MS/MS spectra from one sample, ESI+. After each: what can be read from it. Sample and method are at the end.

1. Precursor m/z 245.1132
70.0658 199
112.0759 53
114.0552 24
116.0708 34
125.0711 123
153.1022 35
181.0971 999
C10H17N2O5+; most likely C10H16N2O5 as [M+H]+. No structure assigned. Class: Carboxylic acids and derivatives. Confidence 0.97. Eluted at 5.8 min.
Assigned peaks: 181.0971 C9H13N2O2+ (CH2O2 + H2O lost); 125.0711 C6H9N2O+; 112.0759 C6H10NO+; 70.0658 C4H8N+

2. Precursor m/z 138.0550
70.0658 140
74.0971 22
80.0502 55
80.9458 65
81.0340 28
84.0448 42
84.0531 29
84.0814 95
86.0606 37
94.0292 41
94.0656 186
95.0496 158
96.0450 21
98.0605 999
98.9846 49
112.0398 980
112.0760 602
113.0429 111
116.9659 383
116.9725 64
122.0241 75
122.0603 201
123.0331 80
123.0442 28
Ion formula C7H8NO2+; adduct and structure open. Confidence 0.94. Eluted at 5.8 min.
Assigned peaks: 122.0241 C6H4NO2+ (CH4 lost); 112.0398 C5H6NO2+ (C2H2 lost); 95.0496 C6H7O+ (HNCO lost); 94.0656 C6H8N+ (CO2 lost); 94.0292 C5H4NO+ (C2H4O lost); 84.0448 C4H6NO+ (C3H2O lost); 80.0502 C5H6N+ (C2H2O2 lost)

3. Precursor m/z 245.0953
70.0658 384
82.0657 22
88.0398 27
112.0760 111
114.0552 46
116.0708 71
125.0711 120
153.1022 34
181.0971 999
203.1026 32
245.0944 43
Ion formula probably C10H17N2O3S+. Confidence 0.76. Eluted at 5.8 min.
Assigned peaks: 245.0944 C10H17N2O3S+ (precursor); 181.0971 C9H13N2O2+ (CH4OS lost); 125.0711 C6H9N2O+; 116.0708 C5H10NO2+; 114.0552 C5H8NO2+; 112.0760 C6H10NO+; 70.0658 C4H8N+

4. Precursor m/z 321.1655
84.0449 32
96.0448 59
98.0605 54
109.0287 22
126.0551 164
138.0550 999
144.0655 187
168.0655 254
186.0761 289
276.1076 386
Ion formula C13H25N2O7+; adduct and structure open. Confidence 1.00. Eluted at 5.8 min.
Assigned peaks: 276.1076 C11H18NO7+ (C2H7N lost); 186.0761 C8H12NO4+; 168.0655 C8H10NO3+; 144.0655 C6H10NO3+; 138.0550 C7H8NO2+; 126.0551 C6H8NO2+; 98.0605 C5H8NO+; 96.0448 C5H6NO+

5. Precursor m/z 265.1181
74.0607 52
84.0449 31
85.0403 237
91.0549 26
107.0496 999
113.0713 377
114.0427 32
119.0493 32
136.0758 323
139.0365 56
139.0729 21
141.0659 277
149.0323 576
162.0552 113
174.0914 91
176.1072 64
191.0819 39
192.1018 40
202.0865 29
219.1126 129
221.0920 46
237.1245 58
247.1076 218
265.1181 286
C13H17N2O4+; most likely C13H16N2O4 as [M+H]+. No structure assigned. Confidence 0.91. Eluted at 5.9 min.
Assigned peaks: 265.1181 C13H17N2O4+ (precursor); 247.1076 C13H15N2O3+ (H2O lost); 237.1245 C12H17N2O3+ (CO lost); 221.0920 C11H13N2O3+ (C2H4O lost); 219.1126 C12H15N2O2+ (CH2O2 lost); 192.1018 C11H14NO2+ (C2H3NO2 lost); 176.1072 C11H14NO+ (C2H3NO3 lost); 174.0914 C11H12NO+ (C2H5NO3 lost); 162.0552 C9H8NO2+; 141.0659 C6H9N2O2+; 136.0758 C8H10NO+; 113.0713 C5H9N2O+; 107.0496 C7H7O+; 85.0403 C3H5N2O+; 74.0607 C3H8NO+
Possible structures for C13H16N2O4 [M+H]+ (probability): CC(O)C1NC(=O)C(Cc2ccc(O)cc2)NC1=O 0.43; none of these 0.57

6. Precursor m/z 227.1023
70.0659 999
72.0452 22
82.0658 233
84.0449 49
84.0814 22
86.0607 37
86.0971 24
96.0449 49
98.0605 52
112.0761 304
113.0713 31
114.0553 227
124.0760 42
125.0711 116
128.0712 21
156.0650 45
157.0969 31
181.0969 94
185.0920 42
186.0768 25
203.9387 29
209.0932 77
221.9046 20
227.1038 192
Ion formula C10H15N2O4+; adduct and structure open. Class: Carboxylic acids and derivatives. Confidence 0.99. Eluted at 5.9 min.
Assigned peaks: 227.1038 C10H15N2O4+ (precursor); 209.0932 C10H13N2O3+ (H2O lost); 185.0920 C8H13N2O3+ (C2H2O lost); 181.0969 C9H13N2O2+ (CH2O2 lost); 156.0650 C7H10NO3+ (C3H5NO lost); 125.0711 C6H9N2O+; 124.0760 C7H10NO+; 114.0553 C5H8NO2+; 112.0761 C6H10NO+; 98.0605 C5H8NO+; 96.0449 C5H6NO+; 84.0449 C4H6NO+; 82.0658 C5H8N+; 70.0659 C4H8N+

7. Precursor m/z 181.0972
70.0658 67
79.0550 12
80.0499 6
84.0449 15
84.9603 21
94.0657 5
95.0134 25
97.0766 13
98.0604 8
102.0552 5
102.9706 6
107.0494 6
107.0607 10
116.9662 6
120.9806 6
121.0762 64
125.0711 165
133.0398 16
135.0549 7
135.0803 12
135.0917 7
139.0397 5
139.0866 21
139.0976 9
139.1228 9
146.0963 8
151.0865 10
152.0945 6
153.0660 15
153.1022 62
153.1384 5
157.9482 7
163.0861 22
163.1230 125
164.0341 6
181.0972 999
Ion formula C9H13N2O2+; adduct and structure open. Confidence 0.98. Eluted at 5.9 min.
Assigned peaks: 181.0972 C9H13N2O2+ (precursor); 163.0861 C9H11N2O+ (H2O lost); 153.1022 C8H13N2O+ (CO lost); 153.0660 C7H9N2O2+ (C2H4 lost); 151.0865 C8H11N2O+ (CH2O lost); 139.0866 C7H11N2O+ (C2H2O lost); 135.0917 C8H11N2+ (CH2O2 lost); 135.0549 C7H7N2O+ (C2H6O lost); 133.0398 C7H5N2O+ (C2H8O lost); 125.0711 C6H9N2O+ (C3H4O lost); 121.0762 C7H9N2+ (C2H4O2 lost); 107.0607 C6H7N2+ (C3H6O2 lost); 98.0604 C5H8NO+ (C4H5NO lost); 97.0766 C5H9N2+ (C4H4O2 lost); 95.0134 C5H3O2+ (C4H10N2 lost); 84.0449 C4H6NO+ (C5H7NO lost); 79.0550 C6H7+; 70.0658 C4H8N+

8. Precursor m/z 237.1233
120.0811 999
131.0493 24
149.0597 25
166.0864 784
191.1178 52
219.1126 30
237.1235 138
C12H17N2O3+; most likely C12H16N2O3 as [M+H]+. No structure assigned. Confidence 1.00. Eluted at 6.0 min.
Assigned peaks: 237.1235 C12H17N2O3+ (precursor); 191.1178 C11H15N2O+ (CH2O2 lost); 166.0864 C9H12NO2+ (C3H5NO lost); 120.0811 C8H10N+
Possible structures for C12H16N2O3 [M+H]+ (probability): Ala-phe, CC(N)C(=O)NC(Cc1ccccc1)C(=O)O 0.31; none of these 0.69

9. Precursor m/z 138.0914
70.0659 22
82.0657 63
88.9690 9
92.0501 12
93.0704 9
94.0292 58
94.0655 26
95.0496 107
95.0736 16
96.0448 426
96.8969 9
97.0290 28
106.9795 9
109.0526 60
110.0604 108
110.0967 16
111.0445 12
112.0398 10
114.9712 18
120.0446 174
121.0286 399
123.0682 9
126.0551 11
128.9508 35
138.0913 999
Ion formula C8H12NO+; adduct and structure open. Confidence 0.98. Eluted at 6.0 min.
Assigned peaks: 138.0913 C8H12NO+ (precursor); 110.0604 C6H8NO+ (C2H4 lost); 109.0526 C6H7NO+•; 96.0448 C5H6NO+ (C3H6 lost); 95.0496 C6H7O+ (C2H5N lost); 94.0655 C6H8N+ (C2H4O lost); 94.0292 C5H4NO+ (C3H8 lost); 82.0657 C5H8N+ (C3H4O lost); 70.0659 C4H8N+ (C4H4O lost)

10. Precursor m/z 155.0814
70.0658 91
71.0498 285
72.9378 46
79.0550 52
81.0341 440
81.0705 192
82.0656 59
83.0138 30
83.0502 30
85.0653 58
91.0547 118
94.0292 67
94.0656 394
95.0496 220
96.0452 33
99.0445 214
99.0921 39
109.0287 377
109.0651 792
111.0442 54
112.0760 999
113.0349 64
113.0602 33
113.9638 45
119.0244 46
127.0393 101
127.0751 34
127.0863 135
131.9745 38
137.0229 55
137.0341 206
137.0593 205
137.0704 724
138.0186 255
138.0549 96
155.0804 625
C7H11N2O2+; most likely C7H10N2O2 as [M+H]+. No structure assigned. Confidence 0.83. Eluted at 6.0 min.
Assigned peaks: 155.0804 C7H11N2O2+ (precursor); 138.0549 C7H8NO2+ (NH3 lost); 137.0704 C7H9N2O+ (H2O lost); 127.0863 C6H11N2O+ (CO lost); 113.0349 C4H5N2O2+ (C3H6 lost); 112.0760 C6H10NO+ (HNCO lost); 111.0442 C6H7O2+ (CH4N2 lost); 109.0287 C6H5O2+ (CH6N2 lost); 99.0445 C5H7O2+ (C2H4N2 lost); 95.0496 C6H7O+ (CH4N2O lost); 94.0656 C6H8N+ (CH3NO2 lost); 94.0292 C5H4NO+ (C2H7NO lost); 85.0653 C5H9O+ (C2H2N2O lost); 82.0656 C5H8N+ (C2H3NO2 lost); 81.0705 C6H9+ (CH2N2O2 lost); 81.0341 C5H5O+ (C2H6N2O lost); 79.0550 C6H7+ (CH4N2O2 lost); 71.0498 C4H7O+ (C3H4N2O lost); 70.0658 C4H8N+ (C3H3NO2 lost)

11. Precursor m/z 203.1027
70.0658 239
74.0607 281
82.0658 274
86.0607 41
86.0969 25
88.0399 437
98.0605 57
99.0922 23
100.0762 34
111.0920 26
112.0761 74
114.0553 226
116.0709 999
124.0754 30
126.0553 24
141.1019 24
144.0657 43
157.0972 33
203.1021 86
Ion formula C8H15N2O4+; adduct and structure open. Confidence 0.98. Eluted at 6.0 min.
Assigned peaks: 203.1021 C8H15N2O4+ (precursor); 144.0657 C6H10NO3+ (C2H5NO lost); 116.0709 C5H10NO2+ (C3H5NO2 lost); 114.0553 C5H8NO2+ (C3H7NO2 lost); 112.0761 C6H10NO+ (C2H5NO3 lost); 98.0605 C5H8NO+; 88.0399 C3H6NO2+; 86.0607 C4H8NO+; 82.0658 C5H8N+; 74.0607 C3H8NO+; 70.0658 C4H8N+
Possible structures for C8H14N2O4 [M+H]+ (probability): Ser-Pro, NC(CO)C(=O)N1CCCC1C(=O)O 0.20; none of these 0.80

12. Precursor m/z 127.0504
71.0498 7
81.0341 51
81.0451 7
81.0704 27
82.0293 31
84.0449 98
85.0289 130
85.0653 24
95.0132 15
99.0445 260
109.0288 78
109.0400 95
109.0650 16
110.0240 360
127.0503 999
Ion formula C5H7N2O2+; adduct and structure open. Confidence 1.00. Eluted at 6.0 min.
Assigned peaks: 127.0503 C5H7N2O2+ (precursor); 110.0240 C5H4NO2+ (NH3 lost); 109.0400 C5H5N2O+ (H2O lost); 85.0289 C4H5O2+ (CH2N2 lost); 84.0449 C4H6NO+ (HNCO lost); 82.0293 C4H4NO+ (CH3NO lost)

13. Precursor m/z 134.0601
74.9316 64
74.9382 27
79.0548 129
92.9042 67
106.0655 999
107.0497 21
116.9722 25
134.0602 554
Ion formula C8H8NO+; adduct and structure open. Confidence 1.00. Eluted at 6.0 min.
Assigned peaks: 134.0602 C8H8NO+ (precursor); 106.0655 C7H8N+ (CO lost); 79.0548 C6H7+ (C2HNO lost)
Possible structures for C8H7NO [M+H]+ (probability): 5-hydroxyindole, Oc1ccc2[nH]ccc2c1 0.10; 1-Benzofuran-5-amine, Nc1ccc2occc2c1 0.03; none of these 0.87

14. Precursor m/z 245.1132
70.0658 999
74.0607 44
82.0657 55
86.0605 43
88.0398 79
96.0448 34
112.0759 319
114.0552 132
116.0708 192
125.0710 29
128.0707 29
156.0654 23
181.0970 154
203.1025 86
C10H17N2O5+; most likely C10H16N2O5 as [M+H]+. No structure assigned. Confidence 0.98. Eluted at 6.2 min.
Assigned peaks: 203.1025 C8H15N2O4+ (C2H2O lost); 181.0970 C9H13N2O2+ (CH2O2 + H2O lost); 116.0708 C5H10NO2+; 114.0552 C5H8NO2+; 112.0759 C6H10NO+; 88.0398 C3H6NO2+; 86.0605 C4H8NO+; 82.0657 C5H8N+; 74.0607 C3H8NO+; 70.0658 C4H8N+
Possible structures for C10H16N2O5 [M+H]+ (probability): CC(=O)N1CCCC1C(=O)NC(CO)C(=O)O (in silico) 0.09; Prolylglutamic acid, O=C(O)CCC(NC(=O)C1CCCN1)C(=O)O 0.03; none of these 0.88

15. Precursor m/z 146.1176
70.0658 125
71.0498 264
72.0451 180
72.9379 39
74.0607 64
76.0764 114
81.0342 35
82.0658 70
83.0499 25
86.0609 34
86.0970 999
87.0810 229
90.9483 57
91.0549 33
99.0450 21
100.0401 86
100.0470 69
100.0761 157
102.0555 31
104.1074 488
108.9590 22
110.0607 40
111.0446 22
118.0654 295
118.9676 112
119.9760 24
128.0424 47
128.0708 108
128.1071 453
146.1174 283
Ion formula C7H16NO2+; adduct and structure open. Confidence 1.00. Eluted at 6.2 min.
Assigned peaks: 146.1174 C7H16NO2+ (precursor); 128.1071 C7H14NO+ (H2O lost); 104.1074 C5H14NO+ (C2H2O lost); 100.0761 C5H10NO+ (C2H6O lost); 87.0810 C5H11O+ (C2H5NO lost); 86.0970 C5H12N+ (C2H4O2 lost); 82.0658 C5H8N+ (C2H8O2 lost); 76.0764 C3H10NO+ (C4H6O lost); 74.0607 C3H8NO+ (C4H8O lost); 72.0451 C3H6NO+ (C4H10O lost); 71.0498 C4H7O+ (C3H9NO lost); 70.0658 C4H8N+ (C3H8O2 lost)

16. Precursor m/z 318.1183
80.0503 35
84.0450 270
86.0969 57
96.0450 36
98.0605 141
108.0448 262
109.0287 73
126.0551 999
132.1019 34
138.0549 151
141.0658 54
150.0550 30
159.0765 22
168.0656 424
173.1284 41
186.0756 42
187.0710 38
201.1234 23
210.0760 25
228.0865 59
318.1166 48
Ion formula C13H20NO8+; adduct and structure open. Confidence 1.00. Eluted at 6.2 min.
Assigned peaks: 318.1166 C13H20NO8+ (precursor); 228.0865 C10H14NO5+ (C3H6O3 lost); 186.0756 C8H12NO4+; 168.0656 C8H10NO3+; 138.0549 C7H8NO2+; 126.0551 C6H8NO2+; 109.0287 C6H5O2+; 108.0448 C6H6NO+; 98.0605 C5H8NO+; 86.0969 C5H12N+; 84.0450 C4H6NO+

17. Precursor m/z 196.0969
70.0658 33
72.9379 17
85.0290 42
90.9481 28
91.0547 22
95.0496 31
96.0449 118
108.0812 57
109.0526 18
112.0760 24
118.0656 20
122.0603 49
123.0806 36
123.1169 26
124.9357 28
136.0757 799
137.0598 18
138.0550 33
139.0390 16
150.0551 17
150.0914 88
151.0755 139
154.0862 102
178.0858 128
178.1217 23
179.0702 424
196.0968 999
C10H14NO3+; most likely C10H13NO3 as [M+H]+. No structure assigned. Confidence 0.77. Eluted at 6.3 min.
Assigned peaks: 196.0968 C10H14NO3+ (precursor); 179.0702 C10H11O3+ (NH3 lost); 178.0858 C10H12NO2+ (H2O lost); 154.0862 C8H12NO2+ (C2H2O lost); 151.0755 C9H11O2+ (CH3NO lost); 150.0914 C9H12NO+ (CH2O2 lost); 138.0550 C7H8NO2+ (C3H6O lost); 136.0757 C8H10NO+ (C2H4O2 lost); 123.0806 C8H11O+ (C2H3NO2 lost); 122.0603 C7H8NO+ (C3H6O2 lost); 108.0812 C7H10N+ (C3H4O3 lost); 96.0449 C5H6NO+; 85.0290 C4H5O2+; 70.0658 C4H8N+

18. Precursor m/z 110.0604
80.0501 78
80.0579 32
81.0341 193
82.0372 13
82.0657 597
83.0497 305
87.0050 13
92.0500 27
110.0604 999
Ion formula C6H8NO+; adduct and structure open. Confidence 1.00. Eluted at 6.3 min.
Assigned peaks: 110.0604 C6H8NO+ (precursor); 92.0500 C6H6N+ (H2O lost); 83.0497 C5H7O+ (HCN lost); 82.0657 C5H8N+ (CO lost); 81.0341 C5H5O+ (CH3N lost); 80.0501 C5H6N+ (CH2O lost)

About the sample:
Species: Streptomyces sp. 11-1-2
Instrument: Q Exactive
Study design: Streptomyces sp. 11-1-2, a potato scab pathogen, was cultured on two nutrient-rich agar media to profile its specialized metabolites, including the phytotoxins nigericin and geldanamycin. Extracts from strain cultures were compared with medium-only controls.
Genotype: wild type
Time: 14 days
Strain: 11-1-2
Medium: modified maltose-yeast extract-malt extract agar
Material: agar culture ethyl acetate extract
Project: Metabolomics of plant pathogen Streptomyces sp. 11-1-2
